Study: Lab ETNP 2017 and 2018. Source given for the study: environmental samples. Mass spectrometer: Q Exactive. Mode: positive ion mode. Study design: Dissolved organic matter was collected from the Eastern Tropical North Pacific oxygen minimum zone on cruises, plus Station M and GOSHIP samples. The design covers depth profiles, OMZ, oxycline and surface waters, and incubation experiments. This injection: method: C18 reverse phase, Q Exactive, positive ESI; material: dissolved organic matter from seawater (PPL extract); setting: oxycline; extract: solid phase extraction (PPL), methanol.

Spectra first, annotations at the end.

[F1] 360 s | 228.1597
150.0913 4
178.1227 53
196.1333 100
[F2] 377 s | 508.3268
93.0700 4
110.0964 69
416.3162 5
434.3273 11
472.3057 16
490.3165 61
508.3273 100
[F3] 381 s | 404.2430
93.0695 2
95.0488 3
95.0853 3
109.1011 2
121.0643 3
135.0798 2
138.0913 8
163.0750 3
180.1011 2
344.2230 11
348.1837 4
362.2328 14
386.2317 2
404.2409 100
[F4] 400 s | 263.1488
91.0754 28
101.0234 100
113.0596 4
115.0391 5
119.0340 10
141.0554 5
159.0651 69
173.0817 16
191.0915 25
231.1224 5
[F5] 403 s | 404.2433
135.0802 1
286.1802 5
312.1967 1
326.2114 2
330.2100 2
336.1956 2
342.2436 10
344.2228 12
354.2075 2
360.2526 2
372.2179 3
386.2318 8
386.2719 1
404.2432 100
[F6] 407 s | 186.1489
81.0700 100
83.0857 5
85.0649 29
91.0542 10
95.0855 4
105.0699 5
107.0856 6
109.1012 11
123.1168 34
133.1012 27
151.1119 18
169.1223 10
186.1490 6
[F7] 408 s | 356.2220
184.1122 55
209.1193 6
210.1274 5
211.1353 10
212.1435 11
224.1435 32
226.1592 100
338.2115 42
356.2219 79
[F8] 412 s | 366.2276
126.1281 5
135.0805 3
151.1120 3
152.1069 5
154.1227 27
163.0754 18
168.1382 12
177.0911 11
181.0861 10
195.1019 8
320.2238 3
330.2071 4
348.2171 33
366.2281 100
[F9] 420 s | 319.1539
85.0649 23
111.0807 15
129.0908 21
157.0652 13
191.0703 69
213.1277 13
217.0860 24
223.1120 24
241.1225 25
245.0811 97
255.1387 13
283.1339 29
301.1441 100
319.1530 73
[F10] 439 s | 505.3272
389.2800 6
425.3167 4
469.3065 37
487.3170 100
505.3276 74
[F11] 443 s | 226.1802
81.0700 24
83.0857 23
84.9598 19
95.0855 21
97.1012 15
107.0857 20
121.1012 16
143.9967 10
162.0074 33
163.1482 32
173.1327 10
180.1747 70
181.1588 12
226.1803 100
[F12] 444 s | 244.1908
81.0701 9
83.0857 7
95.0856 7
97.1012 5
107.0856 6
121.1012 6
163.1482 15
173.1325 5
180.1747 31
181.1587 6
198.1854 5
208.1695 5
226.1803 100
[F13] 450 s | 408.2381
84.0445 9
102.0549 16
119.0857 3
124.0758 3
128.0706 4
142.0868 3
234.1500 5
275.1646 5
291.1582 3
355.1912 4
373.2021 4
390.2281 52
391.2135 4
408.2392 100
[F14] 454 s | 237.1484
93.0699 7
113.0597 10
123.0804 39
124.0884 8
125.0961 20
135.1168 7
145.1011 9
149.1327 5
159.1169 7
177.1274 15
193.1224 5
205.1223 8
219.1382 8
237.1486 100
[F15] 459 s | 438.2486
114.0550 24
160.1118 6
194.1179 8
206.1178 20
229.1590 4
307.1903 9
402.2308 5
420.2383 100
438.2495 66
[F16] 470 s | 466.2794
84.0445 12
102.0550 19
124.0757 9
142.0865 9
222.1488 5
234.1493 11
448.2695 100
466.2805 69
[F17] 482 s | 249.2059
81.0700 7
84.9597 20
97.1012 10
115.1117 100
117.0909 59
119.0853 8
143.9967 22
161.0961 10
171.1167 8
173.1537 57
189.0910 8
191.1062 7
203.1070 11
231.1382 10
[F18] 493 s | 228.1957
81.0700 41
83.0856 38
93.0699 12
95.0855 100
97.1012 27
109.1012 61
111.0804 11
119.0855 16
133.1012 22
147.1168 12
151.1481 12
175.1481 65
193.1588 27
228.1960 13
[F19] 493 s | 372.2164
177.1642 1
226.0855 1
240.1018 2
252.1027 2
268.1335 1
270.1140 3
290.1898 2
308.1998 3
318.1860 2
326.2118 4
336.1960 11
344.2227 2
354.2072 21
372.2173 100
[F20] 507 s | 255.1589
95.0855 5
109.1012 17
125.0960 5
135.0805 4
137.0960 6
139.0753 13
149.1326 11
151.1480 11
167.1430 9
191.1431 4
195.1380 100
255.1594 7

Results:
F1 (228.1597): Composition C12H22NO3+; not identified further.
Assigned peaks: 150.0913: C9H12NO+ (loss of C3H10O2); 178.1227: C11H16NO+ (loss of CH6O2); 196.1333: C11H18NO2+ (loss of CH4O)
F2 (508.3268): Composition C28H46NO7+; not identified further. Estimated probability 1.00.
Assigned peaks: 93.0700: C7H9+; 110.0964: C7H12N+; 416.3162: C26H42NO3+ (loss of C2H4O4); 434.3273: C26H44NO4+ (loss of C2H2O3); 472.3057: C28H42NO5+ (loss of 2 H2O); 490.3165: C28H44NO6+ (loss of H2O); 508.3273: C28H46NO7+ (precursor)
F3 (404.2430): Ion C23H34NO5+, likely [M+H]+ of C23H33NO5; structure open.
Assigned peaks: 93.0695: C7H9+; 95.0488: C6H7O+; 95.0853: C7H11+; 109.1011: C8H13+; 121.0643: C8H9O+; 135.0798: C9H11O+; 138.0913: C8H12NO+; 163.0750: C10H11O2+; 180.1011: C10H14NO2+; 344.2230: C21H30NO3+ (loss of C2H4O2); 362.2328: C21H32NO4+ (loss of C2H2O); 386.2317: C23H32NO4+ (loss of H2O); 404.2409: C23H34NO5+ (precursor)
F4 (263.1488): Ion C12H23O6+, likely [M+H]+ of C12H22O6; structure open.
Assigned peaks: 91.0754: C4H11O2+; 101.0234: C4H5O3+; 113.0596: C6H9O2+; 115.0391: C5H7O3+; 119.0340: C4H7O4+; 141.0554: C7H9O3+; 159.0651: C7H11O4+; 173.0817: C8H13O4+ (loss of C4H10O2); 191.0915: C8H15O5+ (loss of C4H8O); 231.1224: C11H19O5+ (loss of CH4O)
Structure candidates for C12H22O6 [M+H]+, most likely first: bis(2-methoxypropyl) butanedioate, COC(C)COC(=O)CCC(=O)OCC(C)OC 9%; bis(3-methoxypropyl) butanedioate, COCCCOC(=O)CCC(=O)OCCCOC (in silico) 6%; bis(1-methoxypropan-2-yl) butanedioate, COCC(C)OC(=O)CCC(=O)OC(C)COC (in silico) 3%; something else 82%
F5 (404.2433): Composition C23H34NO5+; not identified further. Estimated probability 0.91.
Assigned peaks: 135.0802: C9H11O+; 286.1802: C18H24NO2+; 312.1967: C20H26NO2+ (loss of C3H8O3); 326.2114: C21H28NO2+ (loss of C2H6O3); 336.1956: C22H26NO2+ (loss of CH8O3); 342.2436: C22H32NO2+ (loss of CH2O3); 344.2228: C21H30NO3+ (loss of C2H4O2); 354.2075: C22H28NO3+ (loss of CH6O2); 360.2526: C22H34NO3+ (loss of CO2); 372.2179: C22H30NO4+ (loss of CH4O); 386.2318: C23H32NO4+ (loss of H2O); 404.2432: C23H34NO5+ (precursor)
F6 (186.1489): Composition C10H20NO2+; not identified further.
Assigned peaks: 81.0700: C6H9+; 83.0857: C6H11+; 85.0649: C5H9O+; 91.0542: C7H7+ (loss of C3H13NO2); 95.0855: C7H11+ (loss of C3H9NO2); 105.0699: C8H9+ (loss of C2H11NO2); 107.0856: C8H11+ (loss of C2H9NO2); 109.1012: C8H13+ (loss of C2H7NO2); 123.1168: C9H15+ (loss of CH5NO2); 133.1012: C10H13+ (loss of 2 H2O + NH3); 151.1119: C10H15O+ (loss of H2O + NH3); 169.1223: C10H17O2+ (loss of NH3); 186.1490: C10H20NO2+ (precursor)
F7 (356.2220): Composition C22H30NO3+; not identified further. Estimated probability 1.00.
Assigned peaks: 184.1122: C13H14N+; 210.1274: C15H16N+; 211.1353: C15H17N+•; 212.1435: C15H18N+; 224.1435: C16H18N+; 226.1592: C16H20N+; 338.2115: C22H28NO2+ (loss of H2O); 356.2219: C22H30NO3+ (precursor)
F8 (366.2276): Composition C20H32NO5+; not identified further. Estimated probability 1.00.
Assigned peaks: 126.1281: C8H16N+; 135.0805: C9H11O+; 151.1120: C10H15O+; 152.1069: C9H14NO+; 154.1227: C9H16NO+; 163.0754: C10H11O2+; 168.1382: C10H18NO+; 177.0911: C11H13O2+; 181.0861: C10H13O3+; 195.1019: C11H15O3+; 330.2071: C20H28NO3+ (loss of 2 H2O); 348.2171: C20H30NO4+ (loss of H2O); 366.2281: C20H32NO5+ (precursor)
F9 (319.1539): Composition C18H23O5+; not identified further. Estimated probability 1.00.
Assigned peaks: 85.0649: C5H9O+; 111.0807: C7H11O+; 129.0908: C7H13O2+; 157.0652: C11H9O+; 191.0703: C11H11O3+; 213.1277: C15H17O+; 217.0860: C13H13O3+; 223.1120: C16H15O+ (loss of C2H8O4); 241.1225: C16H17O2+ (loss of C2H6O3); 245.0811: C14H13O4+ (loss of C4H10O); 255.1387: C17H19O2+ (loss of CH2O2 + H2O); 283.1339: C18H19O3+ (loss of 2 H2O); 301.1441: C18H21O4+ (loss of H2O); 319.1530: C18H23O5+ (precursor)
F10 (505.3272): Composition C28H45N2O6+; not identified further. Estimated probability 0.97.
Assigned peaks: 389.2800: C23H37N2O3+; 425.3167: C27H41N2O2+ (loss of CH4O4); 469.3065: C28H41N2O4+ (loss of 2 H2O); 487.3170: C28H43N2O5+ (loss of H2O); 505.3276: C28H45N2O6+ (precursor)
F11 (226.1802): Composition C13H24NO2+; not identified further. Estimated probability 1.00.
Assigned peaks: 81.0700: C6H9+; 83.0857: C6H11+; 95.0855: C7H11+; 97.1012: C7H13+; 107.0857: C8H11+; 121.1012: C9H13+; 163.1482: C12H19+ (loss of CH5NO2); 173.1327: C13H17+ (loss of 2 H2O + NH3); 180.1747: C12H22N+ (loss of CH2O2); 181.1588: C12H21O+ (loss of CH3NO); 226.1803: C13H24NO2+ (precursor)
Structure candidates, most likely first: 13-amino-13-oxotridecanoic acid, NC(=O)CCCCCCCCCCCC(=O)O as [M+H-H2O]+ (in silico) 7%; 12-cyanododecanoic acid, N#CCCCCCCCCCCCC(=O)O as [M+H]+ 4%; something else 89%
F12 (244.1908): Ion C13H26NO3+, likely [M+H]+ of C13H25NO3; structure open. Likely class: Fatty Acyls.
Assigned peaks: 81.0701: C6H9+; 83.0857: C6H11+; 95.0856: C7H11+; 97.1012: C7H13+; 107.0856: C8H11+; 121.1012: C9H13+; 163.1482: C12H19+ (loss of CH7NO3); 173.1325: C13H17+ (loss of H9NO3); 180.1747: C12H22N+ (loss of CH2O2 + H2O); 181.1587: C12H21O+ (loss of CH5NO2); 198.1854: C12H24NO+ (loss of CH2O2); 208.1695: C13H22NO+ (loss of 2 H2O); 226.1803: C13H24NO2+ (loss of H2O)
Structure candidates for C13H25NO3 [M+H]+, most likely first: 13-amino-13-oxotridecanoic acid, NC(=O)CCCCCCCCCCCC(=O)O (in silico) 21%; something else 79%
F13 (408.2381): Composition C22H34NO6+; not identified further. Estimated probability 0.99.
Assigned peaks: 84.0445: C4H6NO+; 102.0549: C4H8NO2+; 119.0857: C9H11+; 124.0758: C7H10NO+; 128.0706: C6H10NO2+; 142.0868: C7H12NO2+; 275.1646: C17H23O3+; 291.1582: C17H23O4+; 355.1912: C22H27O4+ (loss of 2 H2O + NH3); 373.2021: C22H29O5+ (loss of H2O + NH3); 390.2281: C22H32NO5+ (loss of H2O); 408.2392: C22H34NO6+ (precursor)
F14 (237.1484): Composition C14H21O3+; not identified further.
Assigned peaks: 93.0699: C7H9+; 113.0597: C6H9O2+; 123.0804: C8H11O+; 125.0961: C8H13O+; 135.1168: C10H15+; 145.1011: C11H13+ (loss of C3H8O3); 149.1327: C11H17+ (loss of C3H4O3); 159.1169: C12H15+ (loss of C2H6O3); 177.1274: C12H17O+ (loss of C2H4O2); 193.1224: C12H17O2+ (loss of C2H4O); 205.1223: C13H17O2+ (loss of CH4O); 219.1382: C14H19O2+ (loss of H2O); 237.1486: C14H21O3+ (precursor)
F15 (438.2486): Composition C23H36NO7+; not identified further.
Assigned peaks: 114.0550: C5H8NO2+; 160.1118: C11H14N+; 194.1179: C11H16NO2+; 206.1178: C12H16NO2+; 229.1590: C16H21O+; 307.1903: C18H27O4+; 420.2383: C23H34NO6+ (loss of H2O); 438.2495: C23H36NO7+ (precursor)
F16 (466.2794): Composition C25H40NO7+; not identified further.
Assigned peaks: 84.0445: C4H6NO+; 102.0550: C4H8NO2+; 124.0757: C7H10NO+; 142.0865: C7H12NO2+; 222.1488: C13H20NO2+; 234.1493: C14H20NO2+; 448.2695: C25H38NO6+ (loss of H2O); 466.2805: C25H40NO7+ (precursor)
F17 (249.2059): Ion C13H29O4+, likely [M+H]+ of C13H28O4; structure open. Likely class: Organooxygen compounds.
Assigned peaks: 81.0700: C6H9+; 97.1012: C7H13+; 115.1117: C7H15O+; 117.0909: C6H13O2+; 119.0853: C9H11+; 173.1537: C10H21O2+ (loss of C3H8O2)
F18 (228.1957): Composition C13H26NO2+; not identified further. Likely class: Fatty Acyls.
Assigned peaks: 81.0700: C6H9+; 83.0856: C6H11+; 93.0699: C7H9+; 95.0855: C7H11+; 97.1012: C7H13+; 109.1012: C8H13+; 111.0804: C7H11O+; 119.0855: C9H11+; 133.1012: C10H13+ (loss of C3H13NO2); 147.1168: C11H15+ (loss of C2H11NO2); 151.1481: C11H19+ (loss of C2H7NO2); 175.1481: C13H19+ (loss of 2 H2O + NH3); 193.1588: C13H21O+ (loss of H2O + NH3); 228.1960: C13H26NO2+ (precursor)
F19 (372.2164): Composition C22H30NO4+; not identified further. Estimated probability 1.00.
Assigned peaks: 177.1642: C13H21+; 226.0855: C14H12NO2+; 240.1018: C15H14NO2+; 268.1335: C17H18NO2+; 290.1898: C21H24N+ (loss of CH6O4); 308.1998: C21H26NO+ (loss of CH2O2 + H2O); 318.1860: C22H24NO+ (loss of 3 H2O); 326.2118: C21H28NO2+ (loss of CH2O2); 336.1960: C22H26NO2+ (loss of 2 H2O); 344.2227: C21H30NO3+ (loss of CO); 354.2072: C22H28NO3+ (loss of H2O); 372.2173: C22H30NO4+ (precursor)
F20 (255.1589): Composition C14H23O4+; not identified further.
Assigned peaks: 95.0855: C7H11+; 109.1012: C8H13+; 125.0960: C8H13O+; 135.0805: C9H11O+; 137.0960: C9H13O+; 139.0753: C8H11O2+; 149.1326: C11H17+; 151.1480: C11H19+; 167.1430: C11H19O+ (loss of C3H4O3); 191.1431: C13H19O+ (loss of CH2O2 + H2O); 195.1380: C12H19O2+ (loss of C2H4O2); 255.1594: C14H23O4+ (precursor)
